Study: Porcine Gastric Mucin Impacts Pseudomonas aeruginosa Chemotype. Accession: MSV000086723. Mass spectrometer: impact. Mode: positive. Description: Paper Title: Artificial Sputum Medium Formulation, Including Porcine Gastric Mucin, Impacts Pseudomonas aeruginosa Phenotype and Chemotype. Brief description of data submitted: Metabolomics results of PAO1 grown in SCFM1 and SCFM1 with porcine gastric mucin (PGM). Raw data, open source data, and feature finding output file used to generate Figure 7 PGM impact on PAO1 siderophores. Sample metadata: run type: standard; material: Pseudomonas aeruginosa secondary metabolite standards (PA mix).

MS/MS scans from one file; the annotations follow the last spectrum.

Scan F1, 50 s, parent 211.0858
58.986 (32), 67.991 (9), 97.993 (57), 106.999 (16), 116.006 (14), 137.002 (20), 168.067 (100, C11H8N2+•), 183.091 (40, C12H11N2+), 196.063 (40, C12H8N2O+•), 211.085 (44, C13H11N2O+ (precursor))
Scan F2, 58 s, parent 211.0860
58.987 (12), 67.992 (5), 72.990 (5), 97.993 (19), 137.000 (5), 168.068 (100, C11H8N2+•), 181.075 (6, C12H9N2+), 183.091 (31, C12H11N2+), 196.063 (37, C12H8N2O+•), 211.086 (40, C13H11N2O+ (precursor))
Scan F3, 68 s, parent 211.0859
58.986 (5), 72.990 (3), 97.994 (6), 168.068 (100, C11H8N2+•), 169.071 (10), 182.083 (6), 183.091 (26, C12H11N2+), 196.063 (30, C12H8N2O+•), 197.067 (5), 211.086 (40, C13H11N2O+ (precursor))

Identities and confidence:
F1 (211.0858): Ion C13H11N2O+, likely [M+H]+ of C13H10N2O; structure open.
Possible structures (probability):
  Pyocyanin, C[n+]1c2ccccc2nc2c([O-])cccc21 as [M+H]+: 17%
  C[n+]1c2ccccc2nc2cc(O)ccc21 as [M]+: 12%
  not listed: 71%
F2 (211.0860): Ion C13H11N2O+, likely [M+H]+ of C13H10N2O; structure open.
Possible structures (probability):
  Pyocyanin, C[n+]1c2ccccc2nc2c([O-])cccc21 as [M+H]+: 17%
  C[n+]1c2ccccc2nc2cc(O)ccc21 as [M]+: 12%
  not listed: 71%
F3 (211.0859): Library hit: Pyocyanin; C13H10N2O; [M+H]+; Cn1c2cccc(=O)c-2nc2ccccc21. Belongs to Organoheterocyclic compounds > Diazanaphthalenes.
